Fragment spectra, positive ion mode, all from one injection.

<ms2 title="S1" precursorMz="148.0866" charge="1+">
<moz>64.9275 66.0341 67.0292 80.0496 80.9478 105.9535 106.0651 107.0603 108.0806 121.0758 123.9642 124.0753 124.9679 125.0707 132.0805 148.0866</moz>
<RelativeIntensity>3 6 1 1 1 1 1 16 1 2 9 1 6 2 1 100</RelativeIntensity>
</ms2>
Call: Assigned ions: 121.0758 C7H9N2+, 107.0603 C6H7N2+, 80.0496 C5H6N+, 66.0341 C4H4N+. The ion is C8H10N3+. Confidence 1.00. Eluted at 11.8 min.

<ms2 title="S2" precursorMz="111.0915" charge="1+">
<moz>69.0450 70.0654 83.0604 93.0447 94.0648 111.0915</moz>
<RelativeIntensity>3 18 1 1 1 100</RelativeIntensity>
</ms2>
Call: Fragment formulas: 70.0654 C4H8N+, 69.0450 C3H5N2+. The ion is C6H11N2+. Confidence 1.00. Eluted at 11.8 min.

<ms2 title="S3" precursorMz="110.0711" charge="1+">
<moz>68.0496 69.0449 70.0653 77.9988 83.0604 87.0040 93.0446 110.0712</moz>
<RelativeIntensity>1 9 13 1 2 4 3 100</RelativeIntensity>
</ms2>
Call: The ion is C5H8N3+. Confidence 1.00. Eluted at 11.8 min.

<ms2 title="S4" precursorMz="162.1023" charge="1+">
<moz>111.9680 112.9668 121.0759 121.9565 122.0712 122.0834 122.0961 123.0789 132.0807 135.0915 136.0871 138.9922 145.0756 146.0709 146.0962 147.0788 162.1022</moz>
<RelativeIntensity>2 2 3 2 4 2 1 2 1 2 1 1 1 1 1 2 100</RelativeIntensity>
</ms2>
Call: Fragments: 136.0871 C7H10N3+, 135.0915 C8H11N2+, 122.0712 C6H8N3+, 121.0759 C7H9N2+. The ion is C9H12N3+. Confidence 1.00. Eluted at 11.8 min.

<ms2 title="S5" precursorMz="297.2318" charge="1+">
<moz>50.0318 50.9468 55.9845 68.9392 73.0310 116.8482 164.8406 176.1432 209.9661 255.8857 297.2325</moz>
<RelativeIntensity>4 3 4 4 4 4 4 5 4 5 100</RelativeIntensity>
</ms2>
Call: Not annotated. Eluted at 11.8 min.

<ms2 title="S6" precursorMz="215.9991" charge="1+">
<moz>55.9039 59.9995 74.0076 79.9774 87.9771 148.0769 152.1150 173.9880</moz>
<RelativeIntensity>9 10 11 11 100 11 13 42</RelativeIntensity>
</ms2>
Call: Not annotated. Eluted at 11.2 min.

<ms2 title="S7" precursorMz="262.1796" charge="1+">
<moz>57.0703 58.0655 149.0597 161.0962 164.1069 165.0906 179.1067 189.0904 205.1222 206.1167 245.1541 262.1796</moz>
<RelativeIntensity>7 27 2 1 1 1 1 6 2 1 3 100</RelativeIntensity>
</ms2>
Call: Main product ions: 245.1541 C16H21O2+, 205.1222 C13H17O2+, 189.0904 C12H13O2+, 149.0597 C9H9O2+, 58.0655 C3H8N+, 57.0703 C4H9+. The ion is C16H24NO2+. Confidence 1.00. Eluted at 11.8 min.

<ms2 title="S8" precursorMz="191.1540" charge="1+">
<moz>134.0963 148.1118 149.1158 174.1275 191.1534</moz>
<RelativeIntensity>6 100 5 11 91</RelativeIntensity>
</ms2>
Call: Peaks explained: 174.1275 C12H16N+, 148.1118 C10H14N+. Likely formula C12H18N2 ([M+H]+, ion C12H19N2+). Confidence 0.90. Eluted at 11.8 min.

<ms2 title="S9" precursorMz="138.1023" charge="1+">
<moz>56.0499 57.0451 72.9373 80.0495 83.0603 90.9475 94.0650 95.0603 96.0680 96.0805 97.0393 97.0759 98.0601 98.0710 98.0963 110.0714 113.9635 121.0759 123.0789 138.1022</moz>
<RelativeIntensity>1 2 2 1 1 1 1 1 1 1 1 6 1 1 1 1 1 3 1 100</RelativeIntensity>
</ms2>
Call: Fragment formulas: 121.0759 C7H9N2+, 97.0759 C5H9N2+, 57.0451 C2H5N2+. The ion is C7H12N3+. Confidence 1.00. Eluted at 11.8 min.

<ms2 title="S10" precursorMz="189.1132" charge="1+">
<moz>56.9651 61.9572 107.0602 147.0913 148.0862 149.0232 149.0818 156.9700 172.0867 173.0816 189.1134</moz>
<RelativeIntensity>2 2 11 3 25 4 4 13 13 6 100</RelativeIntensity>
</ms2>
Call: Fragment formulas: 172.0867 C10H10N3+, 148.0862 C8H10N3+. The ion is C10H13N4+. Confidence 1.00. Eluted at 11.9 min.

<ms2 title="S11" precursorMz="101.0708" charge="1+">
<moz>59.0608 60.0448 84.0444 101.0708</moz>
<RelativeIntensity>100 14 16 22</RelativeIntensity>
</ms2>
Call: Likely formula C4H8N2O ([M+H]+, ion C4H9N2O+). Class: Carboxylic acids and derivatives. Confidence 0.91. Eluted at 11.8 min.

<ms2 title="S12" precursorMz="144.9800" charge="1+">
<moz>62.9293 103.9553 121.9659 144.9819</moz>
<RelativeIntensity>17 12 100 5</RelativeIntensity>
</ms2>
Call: No confident match or formula. Eluted at 11.0 min.

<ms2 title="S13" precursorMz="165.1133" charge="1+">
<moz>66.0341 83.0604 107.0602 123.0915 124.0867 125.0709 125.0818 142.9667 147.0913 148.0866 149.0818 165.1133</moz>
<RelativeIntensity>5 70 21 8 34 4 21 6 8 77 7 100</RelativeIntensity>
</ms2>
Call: Main product ions: 148.0866 C8H10N3+, 124.0867 C6H10N3+, 83.0604 C4H7N2+. The ion is C8H13N4+. Confidence 1.00. Eluted at 11.8 min.

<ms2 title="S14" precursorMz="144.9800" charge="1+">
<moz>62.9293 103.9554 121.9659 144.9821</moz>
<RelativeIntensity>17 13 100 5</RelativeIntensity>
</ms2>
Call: Unassigned. Eluted at 10.7 min.

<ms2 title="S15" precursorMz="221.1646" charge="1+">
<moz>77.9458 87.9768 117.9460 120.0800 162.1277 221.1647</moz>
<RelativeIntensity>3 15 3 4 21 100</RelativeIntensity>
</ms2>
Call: Assigned ions: 162.1277 C11H16N+, 120.0800 C8H10N+. The ion is C13H21N2O+. Confidence 0.96. Eluted at 11.7 min.

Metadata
Organism or sample type: Rattus
Instrument: Q Exactive
Preparation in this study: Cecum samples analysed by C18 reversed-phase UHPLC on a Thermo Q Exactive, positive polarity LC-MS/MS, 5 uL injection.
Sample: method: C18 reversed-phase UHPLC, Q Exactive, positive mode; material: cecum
Title: SEED - Rat Cecum
Keywords: SEED, CMI, rat, cecum
